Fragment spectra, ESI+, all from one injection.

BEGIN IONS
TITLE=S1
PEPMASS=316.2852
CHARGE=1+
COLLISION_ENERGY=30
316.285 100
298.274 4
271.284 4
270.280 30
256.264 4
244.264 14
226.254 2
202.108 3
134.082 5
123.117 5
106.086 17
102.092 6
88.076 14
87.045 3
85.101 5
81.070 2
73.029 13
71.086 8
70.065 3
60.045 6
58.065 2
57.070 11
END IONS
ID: Composition C18H38NO3+; not identified further. Retention 327 s.
Assigned peaks: 57.070: C4H9+; 58.065: C3H8N+; 60.045: C2H6NO+; 70.065: C4H8N+; 71.086: C5H11+; 73.029: C3H5O2+; 81.070: C6H9+; 85.101: C6H13+; 87.045: C4H7O2+; 88.076: C4H10NO+; 102.092: C5H12NO+; 106.086: C4H12NO2+; 123.117: C9H15+ (C9H23NO3 lost); 134.082: C5H12NO3+ (C13H26 lost); 226.254: C15H32N+ (C3H6O3 lost); 244.264: C15H34NO+ (C3H4O2 lost); 256.264: C16H34NO+ (C2H4O2 lost); 270.280: C17H36NO+ (CH2O2 lost); 298.274: C18H36NO2+ (H2O lost); 316.285: C18H38NO3+ (precursor)

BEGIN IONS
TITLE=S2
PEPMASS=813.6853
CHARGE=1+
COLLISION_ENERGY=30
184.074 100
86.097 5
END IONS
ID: SM 42:2;O2, C47H93N2O6P, [M+H]+; sphingomyelin by its class-specific fragments. Retention 327 s.
Assigned peaks: 86.097: C5H12N+; 184.074: C5H15NO4P+

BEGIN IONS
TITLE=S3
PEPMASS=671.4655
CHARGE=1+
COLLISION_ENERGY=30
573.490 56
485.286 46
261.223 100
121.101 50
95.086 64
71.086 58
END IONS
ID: [M+H]+ of PA 34:3, C37H67O8P. Retention 327 s.
Assigned peaks: 71.086: C5H11+; 95.086: C7H11+; 121.101: C9H13+; 261.223: C18H29O+; 573.490: C37H65O4+ (H3PO4 lost)

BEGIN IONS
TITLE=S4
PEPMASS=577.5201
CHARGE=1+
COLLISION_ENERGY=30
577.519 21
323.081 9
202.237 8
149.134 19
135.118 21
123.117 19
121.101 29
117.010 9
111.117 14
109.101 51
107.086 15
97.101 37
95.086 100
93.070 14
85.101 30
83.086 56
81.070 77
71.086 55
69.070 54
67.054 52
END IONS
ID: Composition C37H69O4+; not identified further. Retention 328 s.
Assigned peaks: 67.054: C5H7+; 69.070: C5H9+; 71.086: C5H11+; 81.070: C6H9+; 83.086: C6H11+; 85.101: C6H13+; 93.070: C7H9+; 95.086: C7H11+; 97.101: C7H13+; 107.086: C8H11+; 109.101: C8H13+; 111.117: C8H15+; 121.101: C9H13+; 123.117: C9H15+; 135.118: C10H15+; 149.134: C11H17+; 577.519: C37H69O4+ (precursor)

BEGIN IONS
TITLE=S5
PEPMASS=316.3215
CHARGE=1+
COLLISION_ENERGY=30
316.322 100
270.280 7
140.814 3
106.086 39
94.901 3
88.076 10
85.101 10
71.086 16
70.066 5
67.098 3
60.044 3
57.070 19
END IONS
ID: Composition C19H42NO2+; not identified further. Retention 328 s.
Assigned peaks: 57.070: C4H9+; 71.086: C5H11+; 85.101: C6H13+; 270.280: C17H36NO+ (C2H6O lost); 316.322: C19H42NO2+ (precursor)

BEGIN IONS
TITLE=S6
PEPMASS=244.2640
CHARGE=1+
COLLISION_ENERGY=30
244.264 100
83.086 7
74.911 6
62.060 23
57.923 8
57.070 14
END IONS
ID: Composition C15H34NO+; not identified further. Retention 328 s.
Assigned peaks: 57.070: C4H9+ (C11H25NO lost); 62.060: C2H8NO+ (C13H26 lost); 83.086: C6H11+ (C9H23NO lost); 244.264: C15H34NO+ (precursor)
Ranked candidates for C15H33NO [M+H]+: laurixamine, CCCCCCCCCCCCOCCCN 0.17; not listed 0.83

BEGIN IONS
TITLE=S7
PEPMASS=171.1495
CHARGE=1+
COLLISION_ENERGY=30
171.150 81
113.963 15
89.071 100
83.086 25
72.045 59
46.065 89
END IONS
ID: [M+H]+ of C9H18N2O: 3-Cyclohexyl-1,1-dimethylurea, CN(C)C(=O)NC1CCCCC1. Likely class: Organic carbonic acids and derivatives. Retention 328 s.
Assigned peaks: 46.065: C2H8N+ (C7H11NO lost); 72.045: C3H6NO+ (C6H13N lost); 83.086: C6H11+ (C3H8N2O lost); 89.071: C3H9N2O+ (C6H10 lost); 171.150: C9H19N2O+ (precursor)
Ranked candidates for C9H18N2O [M+H]+: 3-Cyclohexyl-1,1-dimethylurea, CN(C)C(=O)NC1CCCCC1 0.91; not listed 0.09

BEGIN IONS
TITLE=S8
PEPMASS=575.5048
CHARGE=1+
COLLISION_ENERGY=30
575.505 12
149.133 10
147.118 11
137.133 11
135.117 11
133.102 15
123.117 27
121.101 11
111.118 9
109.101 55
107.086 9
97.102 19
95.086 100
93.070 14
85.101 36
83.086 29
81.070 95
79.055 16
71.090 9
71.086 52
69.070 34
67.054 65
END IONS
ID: Composition C37H67O4+; not identified further. Likely class: Glycerolipids. Retention 330 s.
Assigned peaks: 67.054: C5H7+; 69.070: C5H9+; 71.086: C5H11+; 79.055: C6H7+; 81.070: C6H9+; 83.086: C6H11+; 85.101: C6H13+; 93.070: C7H9+; 95.086: C7H11+; 97.102: C7H13+; 107.086: C8H11+; 109.101: C8H13+; 111.118: C8H15+; 121.101: C9H13+; 123.117: C9H15+; 133.102: C10H13+; 135.117: C10H15+; 137.133: C10H17+; 147.118: C11H15+; 149.133: C11H17+; 575.505: C37H67O4+ (precursor)

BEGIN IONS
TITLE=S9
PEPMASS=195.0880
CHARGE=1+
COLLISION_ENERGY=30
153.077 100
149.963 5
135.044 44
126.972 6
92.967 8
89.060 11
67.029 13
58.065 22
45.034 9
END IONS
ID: Composition C8H11N4O2+; not identified further. Retention 330 s.
Assigned peaks: 45.034: C2H5O+ (C6H6N4O lost); 58.065: C3H8N+ (C5H3N3O2 lost); 67.029: C3H3N2+ (C5H8N2O2 lost); 153.077: C6H9N4O+ (C2H2O lost)

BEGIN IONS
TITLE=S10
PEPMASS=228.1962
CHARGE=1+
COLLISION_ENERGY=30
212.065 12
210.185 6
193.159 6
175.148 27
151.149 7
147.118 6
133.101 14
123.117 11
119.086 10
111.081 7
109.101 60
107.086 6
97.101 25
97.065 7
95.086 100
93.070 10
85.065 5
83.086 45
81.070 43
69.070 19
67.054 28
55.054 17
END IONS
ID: Composition C13H26NO2+; not identified further. Likely class: Fatty Acyls. Retention 330 s.
Assigned peaks: 55.054: C4H7+ (C9H19NO2 lost); 67.054: C5H7+ (C8H19NO2 lost); 69.070: C5H9+ (C8H17NO2 lost); 81.070: C6H9+ (C7H17NO2 lost); 83.086: C6H11+ (C7H15NO2 lost); 85.065: C5H9O+ (C8H17NO lost); 93.070: C7H9+ (C6H17NO2 lost); 95.086: C7H11+ (C6H15NO2 lost); 97.065: C6H9O+ (C7H17NO lost); 97.101: C7H13+ (C6H13NO2 lost); 107.086: C8H11+ (C5H15NO2 lost); 109.101: C8H13+ (C5H13NO2 lost); 111.081: C7H11O+ (C6H15NO lost); 119.086: C9H11+ (C4H15NO2 lost); 123.117: C9H15+ (C4H11NO2 lost); 133.101: C10H13+ (C3H13NO2 lost); 147.118: C11H15+ (C2H11NO2 lost); 151.149: C11H19+ (C2H7NO2 lost); 175.148: C13H19+ (2 H2O + NH3 lost); 193.159: C13H21O+ (H2O + NH3 lost); 210.185: C13H24NO+ (H2O lost)

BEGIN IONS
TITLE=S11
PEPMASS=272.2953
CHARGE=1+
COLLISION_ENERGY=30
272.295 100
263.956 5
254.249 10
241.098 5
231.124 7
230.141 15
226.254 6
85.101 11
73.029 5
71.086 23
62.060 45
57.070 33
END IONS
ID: Ion C17H38NO+, likely [M+H]+ of C17H37NO; structure open. Retention 330 s.
Assigned peaks: 57.070: C4H9+; 62.060: C2H8NO+; 71.086: C5H11+; 85.101: C6H13+ (C11H25NO lost); 226.254: C15H32N+ (C2H6O lost); 272.295: C17H38NO+ (precursor)
Ranked candidates for C17H37NO [M+H]+: CCCCCCCCCCCCCC(C)NCCO (in silico) 0.17; not listed 0.83

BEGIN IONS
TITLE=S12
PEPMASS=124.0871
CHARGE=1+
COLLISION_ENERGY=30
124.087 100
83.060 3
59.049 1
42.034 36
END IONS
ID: Ion C6H10N3+, likely [M+H]+ of C6H9N3; structure open. Retention 330 s.
Assigned peaks: 42.034: C2H4N+ (C4H6N2 lost); 83.060: C4H7N2+ (C2H3N lost); 124.087: C6H10N3+ (precursor)
Ranked candidates for C6H9N3 [M+H]+: 2,4,6-trimethyl-1,3,5-triazine, Cc1nc(C)nc(C)n1 0.43; 3,3'-Iminobispropanenitrile, N#CCCNCCC#N 0.10; 2,5-dimethylpyrimidin-4-amine, Cc1ncc(C)c(N)n1 0.03; not listed 0.44

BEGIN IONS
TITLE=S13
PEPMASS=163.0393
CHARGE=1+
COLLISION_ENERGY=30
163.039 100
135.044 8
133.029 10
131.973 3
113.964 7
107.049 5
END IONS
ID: Composition C9H7O3+; not identified further. Retention 330 s.
Assigned peaks: 107.049: C7H7O+ (C2O2 lost); 133.029: C8H5O2+ (CH2O lost); 135.044: C8H7O2+ (CO lost); 163.039: C9H7O3+ (precursor)

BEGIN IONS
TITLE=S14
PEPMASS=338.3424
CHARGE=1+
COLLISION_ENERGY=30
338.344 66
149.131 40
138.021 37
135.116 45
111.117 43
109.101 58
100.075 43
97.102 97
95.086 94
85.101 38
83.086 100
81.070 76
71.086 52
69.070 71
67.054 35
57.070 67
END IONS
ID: C22H43NO, [M+H]+: FA 22:1 amide or an isomer (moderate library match). Belongs to fatty acid amide. Retention 331 s.
Assigned peaks: 57.070: C4H9+; 67.054: C5H7+; 69.070: C5H9+; 71.086: C5H11+; 81.070: C6H9+; 83.086: C6H11+; 85.101: C6H13+; 95.086: C7H11+; 97.102: C7H13+; 100.075: C5H10NO+; 109.101: C8H13+; 111.117: C8H15+; 135.116: C10H15+; 338.344: C22H44NO+ (precursor)

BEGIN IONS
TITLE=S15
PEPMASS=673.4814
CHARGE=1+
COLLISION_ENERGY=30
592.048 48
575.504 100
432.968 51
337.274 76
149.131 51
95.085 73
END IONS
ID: Ion C37H70O8P+, likely [M+H]+ of C37H69O8P; structure open. Likely class: Glycerophospholipids. Retention 331 s.
Assigned peaks: 95.085: C7H11+; 337.274: C21H37O3+; 575.504: C37H67O4+ (H3PO4 lost)

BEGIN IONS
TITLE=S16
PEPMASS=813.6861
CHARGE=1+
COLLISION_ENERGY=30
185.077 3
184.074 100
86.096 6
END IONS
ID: SM 42:2;O2, C47H93N2O6P, [M+H]+; sphingomyelin by its class-specific fragments. Retention 332 s.
Assigned peaks: 86.096: C5H12N+; 184.074: C5H15NO4P+

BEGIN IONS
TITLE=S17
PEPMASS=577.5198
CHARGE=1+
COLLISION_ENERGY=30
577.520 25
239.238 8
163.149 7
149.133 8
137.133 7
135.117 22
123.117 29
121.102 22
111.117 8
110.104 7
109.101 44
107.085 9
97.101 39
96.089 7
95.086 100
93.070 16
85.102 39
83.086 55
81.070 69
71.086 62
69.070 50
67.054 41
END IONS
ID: Composition C37H69O4+; not identified further. Likely class: Glycerolipids. Retention 332 s.
Assigned peaks: 67.054: C5H7+; 69.070: C5H9+; 71.086: C5H11+; 81.070: C6H9+; 83.086: C6H11+; 85.102: C6H13+; 93.070: C7H9+; 95.086: C7H11+; 97.101: C7H13+; 107.085: C8H11+; 109.101: C8H13+; 111.117: C8H15+; 121.102: C9H13+; 123.117: C9H15+; 135.117: C10H15+; 137.133: C10H17+; 149.133: C11H17+; 163.149: C12H19+; 239.238: C16H31O+; 577.520: C37H69O4+ (precursor)

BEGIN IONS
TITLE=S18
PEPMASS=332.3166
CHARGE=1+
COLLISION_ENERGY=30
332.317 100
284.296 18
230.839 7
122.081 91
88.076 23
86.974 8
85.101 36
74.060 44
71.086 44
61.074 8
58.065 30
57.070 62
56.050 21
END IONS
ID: Composition C19H42NO3+; not identified further. Likely class: Organonitrogen compounds. Retention 333 s.
Assigned peaks: 56.050: C3H6N+; 57.070: C4H9+; 58.065: C3H8N+; 71.086: C5H11+; 74.060: C3H8NO+; 85.101: C6H13+; 88.076: C4H10NO+; 122.081: C4H12NO3+; 284.296: C18H38NO+ (CH4O2 lost); 332.317: C19H42NO3+ (precursor)

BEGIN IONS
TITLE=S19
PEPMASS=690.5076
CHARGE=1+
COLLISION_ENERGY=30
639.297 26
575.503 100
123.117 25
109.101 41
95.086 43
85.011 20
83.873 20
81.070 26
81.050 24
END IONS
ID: Composition C37H73NO8P+; not identified further. Likely class: Glycerophospholipids. Retention 333 s.
Assigned peaks: 81.070: C6H9+; 95.086: C7H11+; 109.101: C8H13+; 123.117: C9H15+

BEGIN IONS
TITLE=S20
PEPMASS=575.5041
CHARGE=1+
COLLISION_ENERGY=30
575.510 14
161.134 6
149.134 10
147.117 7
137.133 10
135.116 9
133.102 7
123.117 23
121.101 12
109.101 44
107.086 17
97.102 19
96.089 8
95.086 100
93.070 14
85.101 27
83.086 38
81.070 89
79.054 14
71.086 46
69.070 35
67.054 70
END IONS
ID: Composition C37H67O4+; not identified further. Likely class: Glycerolipids. Retention 334 s.
Assigned peaks: 67.054: C5H7+; 69.070: C5H9+; 71.086: C5H11+; 79.054: C6H7+; 81.070: C6H9+; 83.086: C6H11+; 85.101: C6H13+; 93.070: C7H9+; 95.086: C7H11+; 97.102: C7H13+; 107.086: C8H11+; 109.101: C8H13+; 121.101: C9H13+; 123.117: C9H15+; 133.102: C10H13+; 135.116: C10H15+; 137.133: C10H17+; 147.117: C11H15+; 161.134: C12H17+; 575.510: C37H67O4+ (precursor)

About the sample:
Organism: Thermus thermophilus
MS platform: Thermo Orbitrap Exploris 120
This injection: material: sterilized milk culture; strain: isolate AR1; treatment: thermophilic isolate inoculated, 55 C for 48 hours; group: thermophile; method: positive ion mode; chromatography: Reversed phase; ACQUITY UPLC HSS T3 (150 x 2.1mm,1.8um)
Title: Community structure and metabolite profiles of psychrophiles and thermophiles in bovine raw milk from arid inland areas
